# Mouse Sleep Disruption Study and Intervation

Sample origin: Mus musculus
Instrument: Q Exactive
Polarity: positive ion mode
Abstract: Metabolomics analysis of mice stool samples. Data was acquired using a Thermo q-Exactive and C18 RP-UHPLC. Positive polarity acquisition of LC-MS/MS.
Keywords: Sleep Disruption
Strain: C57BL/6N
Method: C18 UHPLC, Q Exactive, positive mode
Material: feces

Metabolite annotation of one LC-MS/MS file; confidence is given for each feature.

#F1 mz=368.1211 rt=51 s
LOW, 0-15%: 84.045 [C4H6NO+]; 162.078 [C7H8N5+]; 188.071 [C11H10NO2+]; 207.113 [C11H15N2O2+]; 209.141
MID, 15-50%: 70.066 [C4H8N+]; 72.081 [C4H10N+]; 84.081 [C5H10N+]; 86.097 [C5H12N+]; 110.071 [C5H8N3+]; 140.068; 229.097 [C13H13N2O2+]; 253.077
HIGH, 50-100%: 252.072 [C9H10N5O4+]
Result: Ion C14H18N5O7+, likely [M+H]+ of C14H17N5O7; structure open. Class: Purine nucleosides. Confidence 0.92.
Structure candidates for C14H17N5O7 [M+H]+, most likely first: O=C(O)CC(Nc1ncnc2c1ncn2C1CC(O)C(CO)O1)C(=O)O (in silico): 0.22 | none of these: 0.78

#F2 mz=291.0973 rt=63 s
LOW, 0-15%: 70.066 [C4H8N+]; 84.081 [C5H10N+]; 131.082
MID, 15-50%: 68.050 [C4H6N+]; 74.060 [C3H8NO+]; 86.097; 132.102; 134.060 [C8H8NO+]; 140.069; 159.077 [C6H11N2O3+]; 189.124; 219.112 [C12H15N2O2+]
HIGH, 50-100%: 152.071 [C8H10NO2+]; 291.097 [precursor]
Result: Tentative composition C14H15N2O5+. Confidence 0.53.

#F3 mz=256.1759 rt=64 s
LOW, 0-15%: 70.065; 116.071; 126.055; 156.065; 213.923
MID, 15-50%: 72.081; 84.081; 84.960; 86.097; 140.068; 232.928
HIGH, 50-100%: 89.060 [C4H9O2+]; 133.086 [C6H13O3+]; 239.149 [C10H23O6+]
Result: The ion is C10H26NO6+. Class: Organooxygen compounds. Confidence 1.00.

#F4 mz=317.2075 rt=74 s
LOW, 0-15%: 70.066 [C4H8N+]; 72.081 [C4H10N+]; 82.065 [C5H8N+]; 149.060 [C9H9O2+]; 150.063
MID, 15-50%: 86.097 [C5H12N+]; 98.097 [C6H12N+]; 116.071 [C5H10NO2+]; 142.086 [C7H12NO2+]; 203.103 [C8H15N2O4+]; 317.207 [precursor]
HIGH, 50-100%: 84.081 [C5H10N+]; 128.071 [C6H10NO2+]; 130.086 [C6H12NO2+]
Result: Ion C15H29N2O5+, likely [M+H]+ of C15H28N2O5; structure open. Class: Carboxylic acids and derivatives. Confidence 0.85.

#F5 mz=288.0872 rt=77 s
LOW, 0-15%: 70.066 [C4H8N+]; 129.102; 130.087; 149.060 [C9H9O2+]; 152.071 [C8H10NO2+]; 288.086 [precursor]
MID, 15-50%: 72.081; 84.081; 90.977; 107.049 [C7H7O+]
HIGH, 50-100%: 86.097; 103.054 [C8H7+]; 131.049 [C9H7O+]; 140.034 [C6H6NO3+]
Result: Ion C15H14NO5+, likely [M+H]+ of C15H13NO5; structure open. Confidence 0.97.
Structure candidates for C15H13NO5 [M+H]+, most likely first: O=C(OC(Cc1ccccc1)C(=O)O)c1cccnc1O (in silico): 0.17 | O=C(O)c1ccc(=O)n(C(Cc2ccccc2)C(=O)O)c1: 0.10 | none of these: 0.73

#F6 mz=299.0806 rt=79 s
LOW, 0-15%: 70.066; 86.097; 89.060; 103.021 [C4H7OS+]; 116.071; 146.035; 157.134; 164.046
MID, 15-50%: 75.027 [C3H7S+]; 97.029 [C5H5O2+]; 137.046 [C5H5N4O+ (*n1cnc2c(=O)nc[nH]c21)]
HIGH, 50-100%: 61.011 [C2H5S+]; 145.032 [C6H9O2S+]; 163.043 [C6H11O3S+ (*C1OC(CSC)C(O)C1O)]
Result: Level 2: 5'-Methylthioinosine | C11H14N4O4S | [M+H]+ | CSCC1OC(n2cnc3c(=O)nc[nH]c32)C(O)C1O

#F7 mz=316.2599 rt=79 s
LOW, 0-15%: 128.070 [C6H10NO2+]; 130.087 [C6H12NO2+]; 150.064; 203.102; 299.232 [C16H31N2O3+]
MID, 15-50%: 70.066 [C4H8N+]; 72.081 [C4H10N+]; 84.081 [C5H10N+]; 86.097 [C5H12N+]; 105.034 [C7H5O+]; 116.071 [C5H10NO2+]; 173.129 [C8H17N2O2+]
HIGH, 50-100%: 149.060 [C9H9O2+]; 316.259 [precursor]
Result: Tentative composition C16H34N3O3+. Confidence 0.51.

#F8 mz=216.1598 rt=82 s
MID, 15-50%: 55.055 [C4H7+]; 61.011; 84.081 [C5H10N+]; 86.097 [C5H12N+]; 100.076 [C5H10NO+]; 101.060 [C5H9O2+]; 111.044 [C6H7O2+]; 116.107 [C6H14NO+]; 173.081
HIGH, 50-100%: 72.081 [C4H10N+]; 155.071; 157.026; 198.149 [C11H20NO2+]; 216.160 [precursor]
Result: The ion is C11H22NO3+. Confidence 0.98.

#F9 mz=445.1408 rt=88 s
LOW, 0-15%: 88.022 [C3H6NS+]; 99.055 [C4H7N2O+]; 114.037; 132.048 [C5H10NOS+]; 142.086 [C7H12NO2+]; 149.075; 159.059 [C6H11N2OS+]; 175.054; 177.069; 183.042 [C5H12O5P+]; 184.097 [C9H14NO3+]
MID, 15-50%: 261.127; 348.167
HIGH, 50-100%: 347.164 [C15H27N2O5S+]
Result: Ion C15H30N2O9PS+, likely [M+H]+ of C15H29N2O9PS; structure open. Class: Carboxylic acids and derivatives. Confidence 0.96.
Structure candidates for C15H29N2O9PS [M+H]+, most likely first: CC(O)CC(=O)SCCNC(=O)CCNC(=O)C(O)C(C)(C)COP(=O)(O)O (in silico): 0.17 | none of these: 0.83

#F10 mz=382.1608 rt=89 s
MID, 15-50%: 70.066 [C4H8N+]; 129.066 [C5H9N2O2+]; 129.102 [C6H13N2O+]; 173.128 [C8H17N2O2+]
HIGH, 50-100%: 72.081 [C4H10N+]; 74.060 [C3H8NO+]; 84.081 [C5H10N+]; 86.097 [C5H12N+]; 120.081 [C8H10N+]; 166.087 [C9H12NO2+]; 171.077 [C7H11N2O3+]; 189.088 [C7H13N2O4+]; 217.082 [C8H13N2O5+]; 251.137
Result: Ion C17H24N3O7+, likely [M+H]+ of C17H23N3O7; structure open. Confidence 0.93.
Structure candidates for C17H23N3O7 [M+H]+, most likely first: Asp-Thr-Phe, CC(O)C(NC(=O)C(N)CC(=O)O)C(=O)NC(Cc1ccccc1)C(=O)O: 0.09 | Ser-Glu-Phe, NC(CO)C(=O)NC(CCC(=O)O)C(=O)NC(Cc1ccccc1)C(=O)O: 0.07 | Glu-Ser-Phe, NC(CCC(=O)O)C(=O)NC(CO)C(=O)NC(Cc1ccccc1)C(=O)O: 0.04 | none of these: 0.80

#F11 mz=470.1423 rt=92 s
LOW, 0-15%: 120.045 [C7H6NO+]; 314.107; 342.102
MID, 15-50%: 176.057 [C7H6N5O+]; 296.096; 313.104; 341.100 [C15H13N6O4+]
HIGH, 50-100%: 295.093
Result: Ion C20H20N7O7+, likely [M+H]+ of C20H19N7O7; structure open. Class: Carboxylic acids and derivatives. Confidence 0.99.
Structure candidates for C20H19N7O7 [M+H]+, most likely first: N=c1nc(O)c2nc(CN(C=O)c3ccc(C(=O)NC(CCC(=O)O)C(=O)O)cc3)cnc2[nH]1: 0.45 | none of these: 0.55

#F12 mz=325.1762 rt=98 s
LOW, 0-15%: 55.055 [C4H7+]; 72.081 [C4H10N+]; 84.081 [C5H10N+]; 86.097 [C5H12N+]; 101.060 [C5H9O2+]; 116.071 [C5H10NO2+]; 129.103 [C6H13N2O+]; 189.103 [C11H13N2O+]; 211.145 [C11H19N2O2+]; 280.164
MID, 15-50%: 70.066 [C4H8N+]; 183.149 [C10H19N2O+]; 207.113 [C11H15N2O2+]
HIGH, 50-100%: 325.176 [precursor]
Result: The ion is C16H25N2O5+. Confidence 0.97.
